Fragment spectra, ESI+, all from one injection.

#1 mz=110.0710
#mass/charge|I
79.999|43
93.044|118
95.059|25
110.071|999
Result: Ion C5H8N3+, likely [M+H]+ of C5H7N3; structure open. Confidence 0.98. Retention time: 10.0 min.
Ranked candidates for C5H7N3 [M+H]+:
- 3,4-diaminopyridine, N=c1cc[nH]cc1N, p=0.26
- 2-amino-4-methylpyrimidine, Cc1ccnc(N)n1, p=0.07
- pyridin-2-ylhydrazine, NNc1ccccn1, p=0.06
- not listed, p=0.61
Fragment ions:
- 110.071 C5H8N3+ precursor
- 93.044 C5H5N2+ (NH3 lost)

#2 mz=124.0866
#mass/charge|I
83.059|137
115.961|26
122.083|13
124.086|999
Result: Ion formula C6H10N3+; adduct and structure open. Confidence 0.97. Retention time: 8.0 min.
Fragment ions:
- 124.086 C6H10N3+ precursor
- 83.059 C4H7N2+ (C2H3N lost)

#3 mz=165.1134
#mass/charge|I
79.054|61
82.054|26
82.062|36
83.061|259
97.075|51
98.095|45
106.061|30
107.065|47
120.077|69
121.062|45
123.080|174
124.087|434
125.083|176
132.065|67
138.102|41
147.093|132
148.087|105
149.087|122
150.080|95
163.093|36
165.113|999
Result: Ion formula C8H13N4+; adduct and structure open. Confidence 0.91. Retention time: 10.0 min.
Fragment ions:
- 165.113 C8H13N4+ precursor
- 148.087 C8H10N3+ (NH3 lost)
- 138.102 C7H12N3+ (HCN lost)
- 125.083 C5H9N4+ (C3H4 lost)
- 124.087 C6H10N3+ (C2H3N lost)
- 121.062 C6H7N3+•
- 98.095 C6H12N+ (C2HN3 lost)
- 97.075 C5H9N2+ (C3H4N2 lost)
- 83.061 C4H7N2+ (C4H6N2 lost)
- 79.054 C6H7+ (C2H6N4 lost)

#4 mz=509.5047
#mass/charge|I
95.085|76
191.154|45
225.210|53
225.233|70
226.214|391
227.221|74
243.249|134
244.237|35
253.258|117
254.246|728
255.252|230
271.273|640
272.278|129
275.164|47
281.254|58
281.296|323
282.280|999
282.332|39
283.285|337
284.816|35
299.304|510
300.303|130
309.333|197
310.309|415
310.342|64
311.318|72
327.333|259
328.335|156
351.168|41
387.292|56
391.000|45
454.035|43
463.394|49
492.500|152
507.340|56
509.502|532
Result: Ion C32H65N2O2+, likely [M+H]+ of C32H64N2O2; structure open. Likely class: Fatty Acyls. Confidence 0.92. Retention time: 9.3 min.
Ranked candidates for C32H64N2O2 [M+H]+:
- N-[2-(tetradecanoylamino)ethyl]hexadecanamide, CCCCCCCCCCCCCCCC(=O)NCCNC(=O)CCCCCCCCCCCCC, p=0.50
- not listed, p=0.50
Fragment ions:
- 509.502 C32H65N2O2+ precursor
- 310.309 C20H40NO+ (C12H25NO lost)
- 299.304 C18H39N2O+
- 282.280 C18H36NO+
- 281.296 C18H37N2+
- 271.273 C16H35N2O+
- 254.246 C16H32NO+
- 226.214 C14H28NO+
- 225.233 C14H29N2+
- 191.154 C12H19N2+
- 95.085 C7H11+

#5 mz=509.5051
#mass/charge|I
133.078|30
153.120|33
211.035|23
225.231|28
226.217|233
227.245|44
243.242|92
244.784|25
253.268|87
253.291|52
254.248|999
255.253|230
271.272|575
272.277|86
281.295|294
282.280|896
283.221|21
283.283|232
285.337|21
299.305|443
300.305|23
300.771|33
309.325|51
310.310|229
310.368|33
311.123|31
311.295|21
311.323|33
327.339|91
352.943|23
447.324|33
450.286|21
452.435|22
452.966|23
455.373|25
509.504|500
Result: Ion C32H65N2O2+, likely [M+H]+ of C32H64N2O2; structure open. Likely class: Fatty Acyls. Confidence 0.94. Retention time: 9.3 min.
Ranked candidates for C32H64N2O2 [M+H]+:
- N-[2-(tetradecanoylamino)ethyl]hexadecanamide, CCCCCCCCCCCCCCCC(=O)NCCNC(=O)CCCCCCCCCCCCC, p=0.50
- not listed, p=0.50
Fragment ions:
- 509.504 C32H65N2O2+ precursor
- 310.310 C20H40NO+ (C12H25NO lost)
- 309.325 C20H41N2+
- 299.305 C18H39N2O+
- 282.280 C18H36NO+
- 281.295 C18H37N2+
- 271.272 C16H35N2O+
- 254.248 C16H32NO+
- 243.242 C14H31N2O+
- 226.217 C14H28NO+

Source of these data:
MS platform: maXis
Run type: blank
Method: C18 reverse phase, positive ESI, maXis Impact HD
Study: HMP cultures full set
Keywords: bacteria, cultures, gut
